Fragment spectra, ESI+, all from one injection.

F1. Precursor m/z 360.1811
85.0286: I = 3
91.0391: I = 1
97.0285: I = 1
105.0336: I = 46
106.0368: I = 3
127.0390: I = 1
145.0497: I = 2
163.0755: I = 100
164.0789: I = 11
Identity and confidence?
The ion is C20H26NO5+. Likely class: Benzene and substituted derivatives. It comes off at 5.5 min.
Assigned peaks: 105.0336 C7H5O+ | 163.0755 C10H11O2+

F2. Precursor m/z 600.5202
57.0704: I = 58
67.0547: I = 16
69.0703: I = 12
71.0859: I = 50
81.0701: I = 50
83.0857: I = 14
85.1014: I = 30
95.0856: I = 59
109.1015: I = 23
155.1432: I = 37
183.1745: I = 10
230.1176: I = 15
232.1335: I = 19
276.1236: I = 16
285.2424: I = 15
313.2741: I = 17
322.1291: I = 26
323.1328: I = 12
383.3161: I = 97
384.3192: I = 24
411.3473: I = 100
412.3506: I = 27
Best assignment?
The ion is C35H70NO6+. Likely class: Glycerolipids. It comes off at 6.9 min.
Assigned peaks: 57.0704 C4H9+ | 67.0547 C5H7+ | 69.0703 C5H9+ | 71.0859 C5H11+ | 81.0701 C6H9+ | 83.0857 C6H11+ | 85.1014 C6H13+ | 95.0856 C7H11+ | 109.1015 C8H13+ | 155.1432 C10H19O+ | 183.1745 C12H23O+ | 232.1335 C14H18NO2+ | 285.2424 C17H33O3+ | 313.2741 C19H37O3+ | 383.3161 C23H43O4+ | 411.3473 C25H47O4+

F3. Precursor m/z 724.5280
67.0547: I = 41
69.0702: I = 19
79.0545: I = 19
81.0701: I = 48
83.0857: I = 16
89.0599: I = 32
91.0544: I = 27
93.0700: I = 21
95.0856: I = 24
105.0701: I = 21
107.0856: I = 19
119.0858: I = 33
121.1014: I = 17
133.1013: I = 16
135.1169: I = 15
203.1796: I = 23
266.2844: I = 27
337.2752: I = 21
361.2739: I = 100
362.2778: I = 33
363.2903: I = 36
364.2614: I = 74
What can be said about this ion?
The ion is C41H75NO7P+. Likely class: Glycerophospholipids. It comes off at 7.1 min.
Assigned peaks: 67.0547 C5H7+ | 69.0702 C5H9+ | 79.0545 C6H7+ | 81.0701 C6H9+ | 83.0857 C6H11+ | 91.0544 C7H7+ | 93.0700 C7H9+ | 95.0856 C7H11+ | 105.0701 C8H9+ | 107.0856 C8H11+ | 119.0858 C9H11+ | 121.1014 C9H13+ | 133.1013 C10H13+ | 135.1169 C10H15+ | 203.1796 C15H23+ | 266.2844 C18H36N+ | 337.2752 C21H37O3+ | 361.2739 C23H37O3+ | 363.2903 C23H39O3+ | 364.2614 C18H39NO4P+

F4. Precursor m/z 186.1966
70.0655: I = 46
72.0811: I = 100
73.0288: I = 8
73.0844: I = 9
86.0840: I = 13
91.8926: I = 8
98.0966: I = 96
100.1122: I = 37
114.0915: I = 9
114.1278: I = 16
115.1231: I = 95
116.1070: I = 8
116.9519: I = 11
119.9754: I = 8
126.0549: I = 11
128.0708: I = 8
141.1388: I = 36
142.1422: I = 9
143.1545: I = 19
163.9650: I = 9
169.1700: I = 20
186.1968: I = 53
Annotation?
The ion is C10H24N3+. It comes off at 8.1 min.
Assigned peaks: 70.0655 C4H8N+ | 72.0811 C4H10N+ | 98.0966 C6H12N+ loss of C4H12N2 | 100.1122 C6H14N+ loss of C4H10N2 | 114.1278 C7H16N+ loss of C3H8N2 | 115.1231 C6H15N2+ loss of C4H9N | 141.1388 C8H17N2+ loss of C2H7N | 143.1545 C8H19N2+ loss of C2H5N | 169.1700 C10H21N2+ loss of NH3 | 186.1968 C10H24N3+ precursor

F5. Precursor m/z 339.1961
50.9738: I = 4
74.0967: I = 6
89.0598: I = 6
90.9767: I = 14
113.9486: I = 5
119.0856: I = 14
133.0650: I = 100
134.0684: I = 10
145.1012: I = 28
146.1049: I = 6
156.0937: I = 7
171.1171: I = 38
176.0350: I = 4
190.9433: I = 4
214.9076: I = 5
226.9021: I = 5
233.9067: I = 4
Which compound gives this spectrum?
The ion is C22H27O3+. Likely class: Benzene and substituted derivatives. It comes off at 4.7 min.
Assigned peaks: 119.0856 C9H11+ | 133.0650 C9H9O+ | 145.1012 C11H13+ | 171.1171 C13H15+

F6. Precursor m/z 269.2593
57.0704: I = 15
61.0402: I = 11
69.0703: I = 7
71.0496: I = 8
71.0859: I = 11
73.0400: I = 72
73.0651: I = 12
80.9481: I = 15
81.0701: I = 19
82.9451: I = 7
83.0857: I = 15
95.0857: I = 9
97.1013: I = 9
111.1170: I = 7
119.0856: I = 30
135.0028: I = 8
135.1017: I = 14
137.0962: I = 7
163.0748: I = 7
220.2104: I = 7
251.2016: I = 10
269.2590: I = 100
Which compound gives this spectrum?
The ion is C16H33N2O+. It comes off at 4.5 min.
Assigned peaks: 57.0704 C4H9+ | 69.0703 C5H9+ | 71.0496 C4H7O+ | 71.0859 C5H11+ | 73.0400 C2H5N2O+ | 73.0651 C4H9O+ | 81.0701 C6H9+ | 83.0857 C6H11+ | 95.0857 C7H11+ | 97.1013 C7H13+ | 111.1170 C8H15+ | 119.0856 C9H11+ | 137.0962 C9H13O+ | 269.2590 C16H33N2O+ precursor

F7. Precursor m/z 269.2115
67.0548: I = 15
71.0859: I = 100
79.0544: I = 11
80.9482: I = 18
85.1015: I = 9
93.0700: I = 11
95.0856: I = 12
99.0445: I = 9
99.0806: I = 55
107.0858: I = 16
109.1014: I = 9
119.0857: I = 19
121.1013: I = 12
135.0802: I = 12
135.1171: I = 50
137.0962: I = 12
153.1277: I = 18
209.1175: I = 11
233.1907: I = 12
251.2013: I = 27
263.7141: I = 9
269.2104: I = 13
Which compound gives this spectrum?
The ion is C16H29O3+. It comes off at 5.0 min.
Assigned peaks: 67.0548 C5H7+ | 71.0859 C5H11+ | 79.0544 C6H7+ | 85.1015 C6H13+ | 93.0700 C7H9+ | 95.0856 C7H11+ | 99.0445 C5H7O2+ | 99.0806 C6H11O+ | 107.0858 C8H11+ | 109.1014 C8H13+ | 119.0857 C9H11+ | 121.1013 C9H13+ | 135.0802 C9H11O+ | 135.1171 C10H15+ | 137.0962 C9H13O+ | 153.1277 C10H17O+ | 233.1907 C16H25O+ loss of 2 H2O | 251.2013 C16H27O2+ loss of H2O | 269.2104 C16H29O3+ precursor

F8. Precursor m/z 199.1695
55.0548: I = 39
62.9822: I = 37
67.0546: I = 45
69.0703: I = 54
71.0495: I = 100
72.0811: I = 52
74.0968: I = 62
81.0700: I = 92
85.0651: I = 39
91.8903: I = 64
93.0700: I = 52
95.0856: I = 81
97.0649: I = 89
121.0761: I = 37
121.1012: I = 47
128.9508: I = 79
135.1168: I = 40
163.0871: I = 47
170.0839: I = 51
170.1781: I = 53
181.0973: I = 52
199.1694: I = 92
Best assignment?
The ion is C12H23O2+. It comes off at 3.0 min.
Assigned peaks: 55.0548 C4H7+ | 67.0546 C5H7+ | 69.0703 C5H9+ | 71.0495 C4H7O+ | 81.0700 C6H9+ | 85.0651 C5H9O+ | 93.0700 C7H9+ | 95.0856 C7H11+ | 97.0649 C6H9O+ | 121.1012 C9H13+ loss of C3H10O2 | 135.1168 C10H15+ loss of C2H8O2 | 199.1694 C12H23O2+ precursor

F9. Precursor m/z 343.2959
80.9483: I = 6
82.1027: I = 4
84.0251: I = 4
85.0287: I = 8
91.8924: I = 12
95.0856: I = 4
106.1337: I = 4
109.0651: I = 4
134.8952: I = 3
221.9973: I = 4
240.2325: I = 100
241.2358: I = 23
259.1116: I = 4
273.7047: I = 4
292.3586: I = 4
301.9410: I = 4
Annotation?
The ion is C19H39N2O3+. Likely class: Carboxylic acids and derivatives. It comes off at 4.1 min.
Assigned peaks: 85.0287 C4H5O2+ | 95.0856 C7H11+ | 240.2325 C15H30NO+

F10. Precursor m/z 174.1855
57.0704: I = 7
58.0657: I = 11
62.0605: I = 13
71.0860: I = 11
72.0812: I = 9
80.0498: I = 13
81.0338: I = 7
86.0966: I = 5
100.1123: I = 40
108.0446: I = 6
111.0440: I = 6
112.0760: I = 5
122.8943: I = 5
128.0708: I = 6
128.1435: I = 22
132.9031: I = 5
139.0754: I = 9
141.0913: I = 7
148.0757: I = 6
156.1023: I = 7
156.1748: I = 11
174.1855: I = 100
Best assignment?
Likely formula C10H23NO ([M+H]+, ion C10H24NO+). It comes off at 2.8 min.
Assigned peaks: 57.0704 C4H9+ | 58.0657 C3H8N+ | 62.0605 C2H8NO+ | 71.0860 C5H11+ | 72.0812 C4H10N+ | 86.0966 C5H12N+ loss of C5H12O | 100.1123 C6H14N+ loss of C4H10O | 128.1435 C8H18N+ loss of C2H6O | 156.1748 C10H22N+ loss of H2O | 174.1855 C10H24NO+ precursor

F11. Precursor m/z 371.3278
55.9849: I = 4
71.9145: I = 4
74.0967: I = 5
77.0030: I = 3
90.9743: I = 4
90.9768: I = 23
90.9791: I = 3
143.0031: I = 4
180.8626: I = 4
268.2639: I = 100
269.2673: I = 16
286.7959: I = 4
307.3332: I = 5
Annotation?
The ion is C21H43N2O3+. It comes off at 4.5 min.
Assigned peaks: 74.0967 C4H12N+ | 268.2639 C17H34NO+

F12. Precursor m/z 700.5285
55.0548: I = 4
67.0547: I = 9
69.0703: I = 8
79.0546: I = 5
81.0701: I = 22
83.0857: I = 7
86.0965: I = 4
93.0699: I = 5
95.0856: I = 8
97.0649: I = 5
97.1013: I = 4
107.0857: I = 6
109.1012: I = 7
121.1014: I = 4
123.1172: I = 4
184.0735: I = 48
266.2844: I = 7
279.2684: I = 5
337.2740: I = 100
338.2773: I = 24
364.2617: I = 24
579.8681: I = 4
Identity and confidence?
Likely formula C39H74NO7P ([M+H]+, ion C39H75NO7P+). Likely class: Glycerophospholipids. It comes off at 5.6 min.
Assigned peaks: 67.0547 C5H7+ | 69.0703 C5H9+ | 79.0546 C6H7+ | 81.0701 C6H9+ | 83.0857 C6H11+ | 86.0965 C5H12N+ | 93.0699 C7H9+ | 95.0856 C7H11+ | 97.0649 C6H9O+ | 97.1013 C7H13+ | 107.0857 C8H11+ | 109.1012 C8H13+ | 121.1014 C9H13+ | 123.1172 C9H15+ | 184.0735 C5H15NO4P+ | 266.2844 C18H36N+ | 279.2684 C19H35O+ | 337.2740 C21H37O3+ | 364.2617 C18H39NO4P+

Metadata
Organism or sample type: Homo sapiens
Acquired on: Q Exactive
Study design: Human milk samples from a biorepository were profiled by untargeted LC-MS/MS. The runs include milk samples, solvent and no-injection blanks, and pooled QC mixes. No intervention or group comparison is defined.
Material: human milk
